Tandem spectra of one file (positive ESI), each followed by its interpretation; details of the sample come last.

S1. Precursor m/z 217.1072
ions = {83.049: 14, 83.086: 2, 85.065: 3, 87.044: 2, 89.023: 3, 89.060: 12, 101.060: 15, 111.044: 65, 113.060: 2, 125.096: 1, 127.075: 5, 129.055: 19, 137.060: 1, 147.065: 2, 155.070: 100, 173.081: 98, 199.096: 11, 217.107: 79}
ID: Ion formula C10H17O5+; adduct and structure open. (p = 0.99). Retention 2.3 min.
Fragment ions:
217.107 C10H17O5+ precursor
199.096 C10H15O4+ (loss of H2O)
173.081 C8H13O4+ (loss of C2H4O)
155.070 C8H11O3+ (loss of C2H6O2)
129.055 C6H9O3+ (loss of C4H8O2)
127.075 C7H11O2+ (loss of C3H6O3)
111.044 C6H7O2+ (loss of C4H10O3)
101.060 C5H9O2+ (loss of C5H8O3)
89.060 C4H9O2+ (loss of C6H8O3)
83.049 C5H7O+ (loss of C5H10O4)

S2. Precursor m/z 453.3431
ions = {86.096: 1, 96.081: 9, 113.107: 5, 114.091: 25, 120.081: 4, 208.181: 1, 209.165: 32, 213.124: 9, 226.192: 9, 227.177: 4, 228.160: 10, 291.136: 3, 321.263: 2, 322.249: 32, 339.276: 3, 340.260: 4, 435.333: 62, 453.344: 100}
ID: Ion formula C24H45N4O4+; adduct and structure open. Class: Lactams. (p = 0.99). Retention 2.3 min.
Fragment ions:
453.344 C24H45N4O4+ precursor
435.333 C24H43N4O3+ (loss of H2O)
340.260 C18H34N3O3+ (loss of C6H11NO)
339.276 C18H35N4O2+ (loss of C6H10O2)
322.249 C18H32N3O2+ (loss of C6H13NO2)
228.160 C12H22NO3+
227.177 C12H23N2O2+
226.192 C12H24N3O+
213.124 C10H17N2O3+
209.165 C12H21N2O+
120.081 C8H10N+
114.091 C6H12NO+
113.107 C6H13N2+
96.081 C6H10N+

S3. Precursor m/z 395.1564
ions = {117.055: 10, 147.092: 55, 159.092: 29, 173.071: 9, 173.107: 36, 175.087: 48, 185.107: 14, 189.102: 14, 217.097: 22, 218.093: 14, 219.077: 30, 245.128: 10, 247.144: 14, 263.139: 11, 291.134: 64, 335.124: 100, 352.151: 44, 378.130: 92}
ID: Ion formula C17H23N4O7+; adduct and structure open. (p = 0.93). Retention 2.4 min.
Fragment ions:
378.130 C17H20N3O7+ (loss of NH3)
352.151 C16H22N3O6+ (loss of HNCO)
335.124 C16H19N2O6+ (loss of CH4N2O)
291.134 C15H19N2O4+ (loss of C2H4N2O3)
263.139 C14H19N2O3+ (loss of C3H4N2O4)
247.144 C14H19N2O2+ (loss of C3H4N2O5)
245.128 C14H17N2O2+ (loss of C3H6N2O5)
219.077 C11H11N2O3+ (loss of C6H12N2O4)
218.093 C11H12N3O2+ (loss of C6H11NO5)
217.097 C12H13N2O2+ (loss of C5H10N2O5)
189.102 C11H13N2O+
185.107 C12H13N2+
175.087 C10H11N2O+
173.107 C11H13N2+
173.071 C10H9N2O+
159.092 C10H11N2+
147.092 C9H11N2+
117.055 C5H9O3+

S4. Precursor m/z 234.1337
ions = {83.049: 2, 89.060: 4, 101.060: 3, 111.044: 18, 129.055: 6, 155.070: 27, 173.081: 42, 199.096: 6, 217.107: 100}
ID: Ion formula C10H20NO5+; adduct and structure open. (p = 1.00). Retention 2.4 min.
Fragment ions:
217.107 C10H17O5+ (loss of NH3)
199.096 C10H15O4+ (loss of H2O + NH3)
173.081 C8H13O4+ (loss of C2H7NO)
155.070 C8H11O3+ (loss of C2H9NO2)
129.055 C6H9O3+ (loss of C4H11NO2)
111.044 C6H7O2+ (loss of C4H13NO3)

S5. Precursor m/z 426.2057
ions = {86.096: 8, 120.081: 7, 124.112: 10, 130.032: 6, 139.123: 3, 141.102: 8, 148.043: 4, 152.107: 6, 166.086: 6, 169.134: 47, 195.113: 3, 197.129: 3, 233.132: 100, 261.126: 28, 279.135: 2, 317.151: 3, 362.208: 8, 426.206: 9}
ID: Ion C20H32N3O5S+, likely [M+H]+ of C20H31N3O5S; structure open. Class: Polypeptides. (p = 0.99). Retention 2.4 min.
Fragment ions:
426.206 C20H32N3O5S+ precursor
362.208 C19H28N3O4+ (loss of CH4OS)
169.134 C9H17N2O+
166.086 C9H12NO2+
152.107 C9H14NO+
148.043 C5H10NO2S+
141.102 C7H13N2O+
130.032 C5H8NOS+
124.112 C8H14N+
120.081 C8H10N+
86.096 C5H12N+

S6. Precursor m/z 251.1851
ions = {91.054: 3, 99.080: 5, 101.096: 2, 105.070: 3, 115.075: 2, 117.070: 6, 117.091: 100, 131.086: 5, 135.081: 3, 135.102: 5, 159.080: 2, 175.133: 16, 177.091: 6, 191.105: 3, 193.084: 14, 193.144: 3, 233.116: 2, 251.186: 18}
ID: Ion C12H27O5+, likely [M+H]+ of C12H26O5; structure open. Class: Organooxygen compounds. (p = 0.96). Retention 2.4 min.
Possible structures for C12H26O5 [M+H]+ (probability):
CC(O)COCC(C)OC(C)COCC(C)O, p=29%
Tetrapropylene glycol, CC(O)COC(C)COC(C)COC(C)CO, p=18%
CC(O)COC(C)COCC(C)OCC(C)O, p=17%
1-[2-[2-(2-hydroxypropoxy)propoxy]propoxy]propan-2-ol, CC(O)COCC(C)OCC(C)OCC(C)O, p=9%
3-[3-[3-(3-hydroxypropoxy)propoxy]propoxy]propan-1-ol, OCCCOCCCOCCCOCCCO, p=9%
something else, p=18%
Fragment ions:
251.186 C12H27O5+ precursor
175.133 C9H19O3+ (loss of C3H8O2)
135.102 C6H15O3+ (loss of C6H12O2)
131.086 C10H11+ (loss of C2H16O5)
117.091 C6H13O2+ (loss of C6H14O3)
117.070 C9H9+ (loss of C3H18O5)
99.080 C6H11O+ (loss of C6H16O4)

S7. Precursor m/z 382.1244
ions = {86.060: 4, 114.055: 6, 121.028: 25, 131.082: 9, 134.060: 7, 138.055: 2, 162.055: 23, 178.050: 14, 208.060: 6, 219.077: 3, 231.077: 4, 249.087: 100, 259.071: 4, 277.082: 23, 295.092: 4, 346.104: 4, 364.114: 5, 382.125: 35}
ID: Ion C16H20N3O8+, likely [M+H]+ of C16H19N3O8; structure open. Class: Carboxylic acids and derivatives. (p = 0.98). Retention 2.4 min.
Possible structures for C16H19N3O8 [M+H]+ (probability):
O=C(NC(CO)C(=O)NC(CO)C(=O)O)C1COC(c2ccccc2O)=N1 (in silico), p=16%
something else, p=84%
Fragment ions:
382.125 C16H20N3O8+ precursor
364.114 C16H18N3O7+ (loss of H2O)
295.092 C13H15N2O6+ (loss of C3H5NO2)
277.082 C13H13N2O5+ (loss of C3H7NO3)
249.087 C12H13N2O4+ (loss of C4H7NO4)
208.060 C10H10NO4+ (loss of C6H10N2O4)
178.050 C9H8NO3+
162.055 C9H8NO2+
134.060 C8H8NO+
131.082 C5H11N2O2+
121.028 C7H5O2+
114.055 C5H8NO2+
86.060 C4H8NO+

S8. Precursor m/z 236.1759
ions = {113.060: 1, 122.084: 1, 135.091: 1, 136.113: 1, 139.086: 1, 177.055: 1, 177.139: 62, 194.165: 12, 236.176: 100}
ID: Ion formula C13H22N3O+; adduct and structure open. (p = 0.99). Retention 2.4 min.
Fragment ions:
236.176 C13H22N3O+ precursor
194.165 C11H20N3+ (loss of C2H2O)
177.139 C11H17N2+ (loss of C2H5NO)

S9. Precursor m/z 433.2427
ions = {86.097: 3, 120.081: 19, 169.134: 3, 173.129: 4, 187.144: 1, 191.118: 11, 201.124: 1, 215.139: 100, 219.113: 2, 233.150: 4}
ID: Ion C22H33N4O5+, likely [M+H]+ of C22H32N4O5; structure open. Class: Polypeptides. (p = 0.96). Retention 2.4 min.
Possible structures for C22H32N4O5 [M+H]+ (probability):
CC(N)C(=O)NC(Cc1ccccc1)C(=O)N1CCCC1C(=O)NC(C(=O)O)C(C)C (in silico), p=5%
CC(NC(=O)C(N)Cc1ccccc1)C(=O)N1CCCC1C(=O)NC(C(=O)O)C(C)C (in silico), p=5%
something else, p=90%
Fragment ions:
215.139 C10H19N2O3+
191.118 C11H15N2O+
120.081 C8H10N+

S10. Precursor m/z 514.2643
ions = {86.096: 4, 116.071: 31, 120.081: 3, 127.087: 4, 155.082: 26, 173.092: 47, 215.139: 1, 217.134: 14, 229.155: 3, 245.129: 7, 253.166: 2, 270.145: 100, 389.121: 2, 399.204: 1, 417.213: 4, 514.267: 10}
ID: Ion C26H36N5O6+, likely [M+H]+ of C26H35N5O6; structure open. Class: Polypeptides. (p = 0.99). Retention 2.4 min.
Possible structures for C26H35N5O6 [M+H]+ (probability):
O=C(NC(Cc1ccccc1)C(=O)N1CCCC1C(=O)NCC(=O)N1CCCC1C(=O)O)C1CCCN1 (in silico), p=22%
something else, p=78%
Fragment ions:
514.267 C26H36N5O6+ precursor
270.145 C12H20N3O4+
245.129 C14H17N2O2+
217.134 C13H17N2O+
173.092 C7H13N2O3+
155.082 C7H11N2O2+
127.087 C6H11N2O+
116.071 C5H10NO2+

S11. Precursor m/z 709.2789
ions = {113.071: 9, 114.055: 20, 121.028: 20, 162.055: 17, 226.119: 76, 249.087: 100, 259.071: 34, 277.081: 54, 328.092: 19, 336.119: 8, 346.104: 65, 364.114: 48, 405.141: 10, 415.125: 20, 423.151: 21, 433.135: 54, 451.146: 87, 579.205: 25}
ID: Level 4: C28H44N4O17 | [M+H]+. Retention 2.4 min.
Fragment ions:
579.205 C23H35N2O15+ (loss of C5H10N2O2)
451.146 C18H27O13+
433.135 C18H25O12+
415.125 C18H23O11+
405.141 C17H25O11+
346.104 C16H16N3O6+
336.119 C15H18N3O6+
328.092 C16H14N3O5+
277.081 C13H13N2O5+
259.071 C13H11N2O4+
249.087 C12H13N2O4+
226.119 C10H16N3O3+
162.055 C9H8NO2+
121.028 C7H5O2+
114.055 C5H8NO2+
113.071 C5H9N2O+

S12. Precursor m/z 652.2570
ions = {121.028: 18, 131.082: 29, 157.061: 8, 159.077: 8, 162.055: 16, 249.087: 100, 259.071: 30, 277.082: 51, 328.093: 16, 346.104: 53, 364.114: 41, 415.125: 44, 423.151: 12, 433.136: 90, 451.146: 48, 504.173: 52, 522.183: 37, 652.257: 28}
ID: Ion C27H38N7O12+, likely [M+H]+ of C27H37N7O12; structure open. Class: Carboxylic acids and derivatives. (p = 1.00). Retention 2.5 min.
Possible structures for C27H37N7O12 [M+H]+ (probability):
CC(NC(=O)C(CO)NC(=O)C(CO)NC(=O)C(CO)NC(=O)C1COC(c2ccccc2O)=N1)C(=O)NC1CCCN(O)C1=O (in silico), p=16%
something else, p=84%
Fragment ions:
652.257 C27H38N7O12+ precursor
522.183 C22H28N5O10+ (loss of C5H10N2O2)
504.173 C22H26N5O9+ (loss of C5H12N2O3)
451.146 C19H23N4O9+
364.114 C16H18N3O7+
277.082 C13H13N2O5+
259.071 C13H11N2O4+
249.087 C12H13N2O4+
162.055 C9H8NO2+
159.077 C6H11N2O3+
157.061 C6H9N2O3+
131.082 C5H11N2O2+
121.028 C7H5O2+

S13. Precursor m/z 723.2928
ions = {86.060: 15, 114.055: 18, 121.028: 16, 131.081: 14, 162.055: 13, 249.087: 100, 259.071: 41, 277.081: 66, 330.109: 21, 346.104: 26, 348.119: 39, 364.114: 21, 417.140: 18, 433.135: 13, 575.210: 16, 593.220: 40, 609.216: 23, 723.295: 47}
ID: C29H47N4O17+ fits the precursor and fragments; [M+H]+ of C29H46N4O17. Structure not assigned. Retention 2.5 min.
Fragment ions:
723.295 C29H47N4O17+ precursor
609.216 C24H37N2O16+ (loss of C5H10N2O)
593.220 C24H37N2O15+ (loss of C5H10N2O2)
575.210 C24H35N2O14+ (loss of C5H12N2O3)
433.135 C18H25O12+
417.140 C18H25O11+
348.119 C16H18N3O6+
346.104 C16H16N3O6+
330.109 C16H16N3O5+
277.081 C13H13N2O5+
259.071 C13H11N2O4+
249.087 C12H13N2O4+
162.055 C9H8NO2+
131.081 C5H11N2O2+
121.028 C7H5O2+
114.055 C5H8NO2+
86.060 C4H8NO+

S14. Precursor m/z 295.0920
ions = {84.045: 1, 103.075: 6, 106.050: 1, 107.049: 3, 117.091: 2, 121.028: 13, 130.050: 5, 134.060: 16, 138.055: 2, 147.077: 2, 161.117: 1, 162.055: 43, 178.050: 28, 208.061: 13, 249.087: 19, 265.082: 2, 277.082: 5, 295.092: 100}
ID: Ion C13H15N2O6+, likely [M+H]+ of C13H14N2O6; structure open. Class: Carboxylic acids and derivatives. (p = 0.81). Retention 2.5 min.
Possible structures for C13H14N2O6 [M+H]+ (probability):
O=C(NC(CO)C(=O)O)C1COC(c2ccccc2O)=N1 (in silico), p=20%
something else, p=80%
Fragment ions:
295.092 C13H15N2O6+ precursor
277.082 C13H13N2O5+ (loss of H2O)
265.082 C12H13N2O5+ (loss of CH2O)
249.087 C12H13N2O4+ (loss of CH2O2)
208.061 C10H10NO4+ (loss of C3H5NO2)
178.050 C9H8NO3+ (loss of C4H7NO3)
162.055 C9H8NO2+ (loss of C4H7NO4)
147.077 C5H11N2O3+ (loss of C8H4O3)
134.060 C8H8NO+ (loss of C5H7NO5)
130.050 C5H8NO3+ (loss of C8H7NO3)
121.028 C7H5O2+ (loss of C6H10N2O4)
107.049 C7H7O+ (loss of C6H8N2O5)
103.075 C5H11O2+ (loss of C8H4N2O4)

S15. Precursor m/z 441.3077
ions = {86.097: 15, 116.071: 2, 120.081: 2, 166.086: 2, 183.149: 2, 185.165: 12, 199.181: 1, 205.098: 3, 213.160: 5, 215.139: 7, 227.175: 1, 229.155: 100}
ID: Ion C22H41N4O5+, likely [M+H]+ of C22H40N4O5; structure open. (p = 0.97). Retention 2.5 min.
Fragment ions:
229.155 C11H21N2O3+
215.139 C10H19N2O3+
213.160 C11H21N2O2+
185.165 C10H21N2O+
86.097 C5H12N+

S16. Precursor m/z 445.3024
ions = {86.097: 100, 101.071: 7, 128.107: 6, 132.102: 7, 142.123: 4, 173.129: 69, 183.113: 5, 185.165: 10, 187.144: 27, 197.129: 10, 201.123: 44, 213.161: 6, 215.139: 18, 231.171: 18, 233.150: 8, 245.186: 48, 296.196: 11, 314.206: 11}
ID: Ion C21H41N4O6+, likely [M+H]+ of C21H40N4O6; structure open. (p = 0.98). Retention 2.5 min.
Fragment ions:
314.206 C15H28N3O4+ (loss of C6H13NO2)
296.196 C15H26N3O3+ (loss of C6H15NO3)
245.186 C12H25N2O3+
233.150 C10H21N2O4+
231.171 C11H23N2O3+
215.139 C10H19N2O3+
213.161 C11H21N2O2+
201.123 C9H17N2O3+
197.129 C10H17N2O2+
187.144 C9H19N2O2+
185.165 C10H21N2O+
183.113 C9H15N2O2+
173.129 C8H17N2O2+
142.123 C8H16NO+
132.102 C6H14NO2+
128.107 C7H14NO+
101.071 C4H9N2O+
86.097 C5H12N+

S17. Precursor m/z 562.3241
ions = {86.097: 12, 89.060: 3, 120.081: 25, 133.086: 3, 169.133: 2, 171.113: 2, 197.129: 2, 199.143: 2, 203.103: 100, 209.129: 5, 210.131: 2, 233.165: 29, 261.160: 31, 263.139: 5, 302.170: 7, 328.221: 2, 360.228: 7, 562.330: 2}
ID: Ion C28H44N5O7+, likely [M+H]+ of C28H43N5O7; structure open. Class: Polypeptides. (p = 0.99). Retention 2.6 min.
Fragment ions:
562.330 C28H44N5O7+ precursor
360.228 C20H30N3O3+
302.170 C13H24N3O5+
263.139 C14H19N2O3+
261.160 C15H21N2O2+
233.165 C14H21N2O+
209.129 C11H17N2O2+
203.103 C8H15N2O4+
120.081 C8H10N+
86.097 C5H12N+

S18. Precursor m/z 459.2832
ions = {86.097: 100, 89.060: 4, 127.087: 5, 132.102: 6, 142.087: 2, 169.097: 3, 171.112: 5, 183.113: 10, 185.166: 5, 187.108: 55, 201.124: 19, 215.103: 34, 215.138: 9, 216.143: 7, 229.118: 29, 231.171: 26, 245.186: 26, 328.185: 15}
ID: Ion C21H39N4O7+, likely [M+H]+ of C21H38N4O7; structure open. (p = 0.92). Retention 2.6 min.
Fragment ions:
245.186 C12H25N2O3+
231.171 C11H23N2O3+
229.118 C10H17N2O4+
215.138 C10H19N2O3+
215.103 C9H15N2O4+
201.124 C9H17N2O3+
187.108 C8H15N2O3+
185.166 C10H21N2O+
183.113 C9H15N2O2+
171.112 C8H15N2O2+
132.102 C6H14NO2+
127.087 C6H11N2O+
89.060 C4H9O2+
86.097 C5H12N+

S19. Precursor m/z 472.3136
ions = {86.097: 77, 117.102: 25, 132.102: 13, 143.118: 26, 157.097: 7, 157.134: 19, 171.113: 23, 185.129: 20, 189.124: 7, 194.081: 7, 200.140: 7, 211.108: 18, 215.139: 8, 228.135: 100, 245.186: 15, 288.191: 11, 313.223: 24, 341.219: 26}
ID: Ion C22H42N5O6+, likely [M+H]+ of C22H41N5O6; structure open. (p = 0.96). Retention 2.6 min.
Fragment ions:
341.219 C16H29N4O4+ (loss of C6H13NO2)
313.223 C15H29N4O3+ (loss of C7H13NO3)
288.191 C13H26N3O4+ (loss of C9H16N2O2)
245.186 C12H25N2O3+
228.135 C10H18N3O3+
215.139 C10H19N2O3+
211.108 C10H15N2O3+
200.140 C9H18N3O2+
194.081 C10H12NO3+
189.124 C8H17N2O3+
185.129 C9H17N2O2+
171.113 C8H15N2O2+
157.134 C8H17N2O+
157.097 C7H13N2O2+
143.118 C7H15N2O+
132.102 C6H14NO2+
117.102 C5H13N2O+
86.097 C5H12N+

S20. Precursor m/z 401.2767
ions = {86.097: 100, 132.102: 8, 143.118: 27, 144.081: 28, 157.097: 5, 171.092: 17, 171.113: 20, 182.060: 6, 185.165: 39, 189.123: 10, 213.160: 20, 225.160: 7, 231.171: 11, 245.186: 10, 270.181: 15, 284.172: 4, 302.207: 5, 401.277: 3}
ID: Ion C19H37N4O5+, likely [M+H]+ of C19H36N4O5; structure open. Class: Polypeptides. (p = 0.94). Retention 2.6 min.
Fragment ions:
401.277 C19H37N4O5+ precursor
302.207 C14H28N3O4+ (loss of C5H9NO)
270.181 C13H24N3O3+ (loss of C6H13NO2)
245.186 C12H25N2O3+ (loss of C7H12N2O2)
231.171 C11H23N2O3+ (loss of C8H14N2O2)
225.160 C12H21N2O2+ (loss of C7H16N2O3)
213.160 C11H21N2O2+ (loss of C8H16N2O3)
189.123 C8H17N2O3+
185.165 C10H21N2O+
182.060 C12H8NO+
171.113 C8H15N2O2+
171.092 C11H11N2+
157.097 C7H13N2O2+
144.081 C10H10N+
143.118 C7H15N2O+
132.102 C6H14NO2+
86.097 C5H12N+

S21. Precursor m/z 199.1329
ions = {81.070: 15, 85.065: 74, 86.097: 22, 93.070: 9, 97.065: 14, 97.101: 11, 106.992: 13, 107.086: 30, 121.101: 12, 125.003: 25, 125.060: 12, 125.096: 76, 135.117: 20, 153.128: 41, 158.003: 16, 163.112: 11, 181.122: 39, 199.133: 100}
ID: The ion is best explained as C11H19O3+. Retention 2.6 min.
Fragment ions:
199.133 C11H19O3+ precursor
181.122 C11H17O2+ (loss of H2O)
163.112 C11H15O+ (loss of 2 H2O)
153.128 C10H17O+ (loss of CH2O2)
135.117 C10H15+ (loss of CH2O2 + H2O)
125.096 C8H13O+ (loss of C3H6O2)
125.060 C7H9O2+ (loss of C4H10O)
121.101 C9H13+ (loss of C2H6O3)
107.086 C8H11+ (loss of C3H8O3)
97.101 C7H13+ (loss of C4H6O3)
97.065 C6H9O+ (loss of C5H10O2)
93.070 C7H9+ (loss of C4H10O3)
85.065 C5H9O+ (loss of C6H10O2)
81.070 C6H9+ (loss of C5H10O3)

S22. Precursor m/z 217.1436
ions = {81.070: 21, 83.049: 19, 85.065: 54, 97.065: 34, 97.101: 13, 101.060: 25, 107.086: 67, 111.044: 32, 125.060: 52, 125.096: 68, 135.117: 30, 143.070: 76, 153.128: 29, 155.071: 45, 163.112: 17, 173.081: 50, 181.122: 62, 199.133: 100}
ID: Ion C11H21O4+, likely [M+H]+ of C11H20O4; structure open. Class: Oxolanes. (p = 0.90). Retention 2.6 min.
Possible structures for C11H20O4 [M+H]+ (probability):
CCC(O)CC1CCC(C(C)C(=O)O)O1, p=21%
CC(O)C(C)C1CCC(C(C)C(=O)O)O1 (in silico), p=9%
4,6-dihydroxy-3,5,7,8-tetramethyloxocan-2-one, CC1OC(=O)C(C)C(O)C(C)C(O)C1C, p=5%
4-hydroxy-7-[(2R)-2-hydroxybutyl]-3-methyloxepan-2-one, CCC(O)CC1CCC(O)C(C)C(=O)O1, p=3%
something else, p=62%
Fragment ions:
199.133 C11H19O3+ (loss of H2O)
181.122 C11H17O2+ (loss of 2 H2O)
173.081 C8H13O4+ (loss of C3H8)
163.112 C11H15O+ (loss of 3 H2O)
155.071 C8H11O3+ (loss of C3H10O)
153.128 C10H17O+ (loss of CH2O2 + H2O)
143.070 C7H11O3+ (loss of C4H10O)
135.117 C10H15+ (loss of CH6O4)
125.096 C8H13O+ (loss of C3H8O3)
111.044 C6H7O2+ (loss of C5H14O2)
107.086 C8H11+ (loss of C3H10O4)
101.060 C5H9O2+ (loss of C6H12O2)
97.101 C7H13+ (loss of C4H8O4)
97.065 C6H9O+ (loss of C5H12O3)
85.065 C5H9O+ (loss of C6H12O3)
83.049 C5H7O+ (loss of C6H14O3)
81.070 C6H9+ (loss of C5H12O4)

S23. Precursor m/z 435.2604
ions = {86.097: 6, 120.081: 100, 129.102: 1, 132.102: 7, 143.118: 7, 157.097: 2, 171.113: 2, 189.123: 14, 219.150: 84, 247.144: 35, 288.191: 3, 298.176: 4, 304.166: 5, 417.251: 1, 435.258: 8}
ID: Ion C22H35N4O5+, likely [M+H]+ of C22H34N4O5; structure open. Class: Polypeptides. (p = 0.95). Retention 2.6 min.
Fragment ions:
435.258 C22H35N4O5+ precursor
304.166 C16H22N3O3+ (loss of C6H13NO2)
247.144 C14H19N2O2+ (loss of C8H16N2O3)
219.150 C13H19N2O+
189.123 C8H17N2O3+
143.118 C7H15N2O+
132.102 C6H14NO2+
120.081 C8H10N+
86.097 C5H12N+

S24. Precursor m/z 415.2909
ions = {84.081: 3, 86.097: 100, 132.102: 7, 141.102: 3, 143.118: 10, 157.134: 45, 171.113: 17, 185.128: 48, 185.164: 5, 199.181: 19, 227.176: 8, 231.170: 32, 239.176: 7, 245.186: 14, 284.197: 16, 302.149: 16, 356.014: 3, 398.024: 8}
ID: Ion C20H39N4O5+, likely [M+H]+ of C20H38N4O5; structure open. (p = 0.97). Retention 2.6 min.
Fragment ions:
284.197 C14H26N3O3+ (loss of C6H13NO2)
245.186 C12H25N2O3+ (loss of C8H14N2O2)
239.176 C13H23N2O2+ (loss of C7H16N2O3)
231.170 C11H23N2O3+ (loss of C9H16N2O2)
227.176 C12H23N2O2+ (loss of C8H16N2O3)
199.181 C11H23N2O+
185.128 C9H17N2O2+
171.113 C8H15N2O2+
157.134 C8H17N2O+
143.118 C7H15N2O+
132.102 C6H14NO2+
86.097 C5H12N+

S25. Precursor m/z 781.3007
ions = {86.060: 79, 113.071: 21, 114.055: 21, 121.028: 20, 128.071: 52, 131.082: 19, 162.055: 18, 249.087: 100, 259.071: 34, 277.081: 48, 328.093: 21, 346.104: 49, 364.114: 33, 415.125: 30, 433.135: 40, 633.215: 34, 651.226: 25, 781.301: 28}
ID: Ion C32H45N8O15+, likely [M+H]+ of C32H44N8O15; structure open. Class: Carboxylic acids and derivatives. (p = 0.98). Retention 2.7 min.
Fragment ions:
781.301 C32H45N8O15+ precursor
328.093 C16H14N3O5+
277.081 C13H13N2O5+
259.071 C13H11N2O4+
249.087 C12H13N2O4+
162.055 C9H8NO2+
131.082 C5H11N2O2+
128.071 C6H10NO2+
121.028 C7H5O2+
114.055 C5H8NO2+
113.071 C5H9N2O+
86.060 C4H8NO+

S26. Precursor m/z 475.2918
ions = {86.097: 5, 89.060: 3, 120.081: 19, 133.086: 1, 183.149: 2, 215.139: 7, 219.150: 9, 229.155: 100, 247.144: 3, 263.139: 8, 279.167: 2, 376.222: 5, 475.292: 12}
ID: Ion C25H39N4O5+, likely [M+H]+ of C25H38N4O5; structure open. (p = 0.97). Retention 2.7 min.
Possible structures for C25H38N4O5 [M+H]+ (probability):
CCC(C)C(NC(=O)C1CCCN1C(=O)C(Cc1ccccc1)NC(=O)C(N)C(C)C)C(=O)O (in silico), p=12%
CC(C)CC(NC(=O)C1CCCN1C(=O)C(Cc1ccccc1)NC(=O)C(N)C(C)C)C(=O)O (in silico), p=5%
something else, p=83%
Fragment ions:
475.292 C25H39N4O5+ precursor
376.222 C20H30N3O4+ (loss of C5H9NO)
263.139 C14H19N2O3+
229.155 C11H21N2O3+
219.150 C13H19N2O+
215.139 C10H19N2O3+
120.081 C8H10N+
86.097 C5H12N+

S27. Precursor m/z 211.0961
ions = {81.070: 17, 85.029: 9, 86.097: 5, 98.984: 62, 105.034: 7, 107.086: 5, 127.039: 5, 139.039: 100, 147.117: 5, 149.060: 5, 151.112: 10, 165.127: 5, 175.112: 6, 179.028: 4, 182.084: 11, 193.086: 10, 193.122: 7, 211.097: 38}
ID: Ion formula C11H15O4+; adduct and structure open. (p = 0.98). Retention 2.7 min.
Fragment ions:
211.097 C11H15O4+ precursor
193.086 C11H13O3+ (loss of H2O)
149.060 C9H9O2+ (loss of C2H6O2)
139.039 C7H7O3+ (loss of C4H8O)
127.039 C6H7O3+ (loss of C5H8O)
107.086 C8H11+ (loss of C3H4O4)
105.034 C7H5O+ (loss of C4H10O3)
85.029 C4H5O2+ (loss of C7H10O2)
81.070 C6H9+ (loss of C5H6O4)

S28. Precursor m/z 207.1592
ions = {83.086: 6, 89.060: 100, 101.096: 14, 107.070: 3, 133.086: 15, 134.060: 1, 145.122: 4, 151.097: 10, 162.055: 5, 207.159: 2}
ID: Ion formula C10H23O4+; adduct and structure open. Class: Organooxygen compounds. (p = 1.00). Retention 2.7 min.
Fragment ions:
207.159 C10H23O4+ precursor
151.097 C6H15O4+ (loss of C4H8)
133.086 C6H13O3+ (loss of C4H10O)
101.096 C6H13O+ (loss of C4H10O3)
89.060 C4H9O2+ (loss of C6H14O2)
83.086 C6H11+ (loss of C4H12O4)

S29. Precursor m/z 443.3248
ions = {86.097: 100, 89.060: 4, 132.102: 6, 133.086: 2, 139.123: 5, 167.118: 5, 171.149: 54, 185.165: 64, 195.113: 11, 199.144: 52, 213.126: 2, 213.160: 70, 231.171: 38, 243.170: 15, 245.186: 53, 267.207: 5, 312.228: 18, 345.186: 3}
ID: Ion C22H43N4O5+, likely [M+H]+ of C22H42N4O5; structure open. (p = 0.95). Retention 2.7 min.
Fragment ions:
312.228 C16H30N3O3+ (loss of C6H13NO2)
267.207 C15H27N2O2+ (loss of C7H16N2O3)
245.186 C12H25N2O3+ (loss of C10H18N2O2)
243.170 C12H23N2O3+
231.171 C11H23N2O3+
213.160 C11H21N2O2+
199.144 C10H19N2O2+
195.113 C10H15N2O2+
185.165 C10H21N2O+
171.149 C9H19N2O+
167.118 C9H15N2O+
139.123 C8H15N2+
132.102 C6H14NO2+
86.097 C5H12N+

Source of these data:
Species: Amycolatopsis
Acquired on: Q-Exactive
Study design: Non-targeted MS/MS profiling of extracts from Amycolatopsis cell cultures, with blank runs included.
Preparation in this study: Cell culture extracts analysed by LC-MS/MS on a Q-Exactive instrument.
Material: cell culture extract
Method: Q-Exactive LC-MS/MS
Dataset: Amycolatopsis Extracts
Repository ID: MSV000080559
